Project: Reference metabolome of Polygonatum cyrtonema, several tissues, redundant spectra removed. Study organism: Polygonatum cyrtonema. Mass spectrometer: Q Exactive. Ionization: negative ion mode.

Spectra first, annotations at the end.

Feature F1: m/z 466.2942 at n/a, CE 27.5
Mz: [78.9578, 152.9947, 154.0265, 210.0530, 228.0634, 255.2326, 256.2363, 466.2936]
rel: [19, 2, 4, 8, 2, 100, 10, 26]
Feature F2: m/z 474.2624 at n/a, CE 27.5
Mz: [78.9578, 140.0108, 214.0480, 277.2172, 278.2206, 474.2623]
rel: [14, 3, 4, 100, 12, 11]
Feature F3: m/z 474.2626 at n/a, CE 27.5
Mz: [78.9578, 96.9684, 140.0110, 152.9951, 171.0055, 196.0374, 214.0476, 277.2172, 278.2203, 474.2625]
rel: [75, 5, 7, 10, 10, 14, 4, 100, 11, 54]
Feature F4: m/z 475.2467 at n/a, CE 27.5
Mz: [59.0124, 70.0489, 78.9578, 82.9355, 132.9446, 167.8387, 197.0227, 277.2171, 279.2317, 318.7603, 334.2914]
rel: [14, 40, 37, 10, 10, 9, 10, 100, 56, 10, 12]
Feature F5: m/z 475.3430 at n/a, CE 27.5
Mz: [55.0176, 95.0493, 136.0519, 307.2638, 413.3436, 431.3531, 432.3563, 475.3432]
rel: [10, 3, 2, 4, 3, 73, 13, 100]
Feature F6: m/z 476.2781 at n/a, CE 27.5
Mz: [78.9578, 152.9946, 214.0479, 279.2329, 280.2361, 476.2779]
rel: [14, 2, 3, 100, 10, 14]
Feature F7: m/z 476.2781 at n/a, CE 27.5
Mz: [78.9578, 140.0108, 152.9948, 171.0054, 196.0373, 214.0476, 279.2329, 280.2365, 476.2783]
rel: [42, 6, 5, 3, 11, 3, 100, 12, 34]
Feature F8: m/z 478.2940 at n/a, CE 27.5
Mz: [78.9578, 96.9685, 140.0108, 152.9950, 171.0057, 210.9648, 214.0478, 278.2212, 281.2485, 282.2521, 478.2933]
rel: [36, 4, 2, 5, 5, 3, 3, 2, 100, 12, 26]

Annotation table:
F1 (466.2942): C22H45NO7P-; most likely C22H46NO7P as [M-H]-. No structure assigned. Likely class: Glycerophospholipids.
Candidates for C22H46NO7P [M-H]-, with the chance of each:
CCCCCCCCCCCCCCCC(=O)OCC(O)COP(=O)(O)OCCNC (in silico): 0.20
1-(2-methoxy-5Z-hexadecenyl)-glycero-3-phosphoethanolamine, CCCCCCCCCCC=CCCC(COCC(O)COP(=O)(O)OCCN)OC: 0.05
CCCCCCCCCCCCCCCC(=O)OCC(COP(=O)(O)OCCN)OC: 0.04
none of these: 0.71
Fragment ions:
210.0530 C6H13NO5P-
255.2326 C16H31O2-
466.2936 C22H45NO7P- (precursor)
F2 (474.2624): Lipid: LPE 18:3 (C23H42NO7P, [M-H]-).
Fragment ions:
277.2172 C18H29O2-
474.2623 C23H41NO7P- (precursor)
F3 (474.2626): Level 3: LPE 18:3 | C23H42NO7P | [M-H]-.
Fragment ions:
152.9951 C3H6O5P-
196.0374 C5H11NO5P-
277.2172 C18H29O2-
474.2625 C23H41NO7P- (precursor)
F4 (475.2467): Unassigned.
F5 (475.3430): The ion is C29H47O5-.
Fragment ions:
307.2638 C20H35O2-
431.3531 C28H47O3- (CO2 lost)
475.3432 C29H47O5- (precursor)
F6 (476.2781): [M-H]- of LPE 18:2, C23H44NO7P (rule-based lipid annotation).
Fragment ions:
279.2329 C18H31O2-
476.2779 C23H43NO7P- (precursor)
F7 (476.2781): LPE 18:2, C23H44NO7P, [M-H]-; lysophosphatidylethanolamine by its class-specific fragments.
Fragment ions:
196.0373 C5H11NO5P-
279.2329 C18H31O2-
476.2783 C23H43NO7P- (precursor)
F8 (478.2940): Fragments are those of a lysophosphatidylethanolamine. Mass fits LPE 18:1, C23H46NO7P, as [M-H]-.
Fragment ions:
171.0057 C3H8O6P-
281.2485 C18H33O2-
478.2933 C23H45NO7P- (precursor)
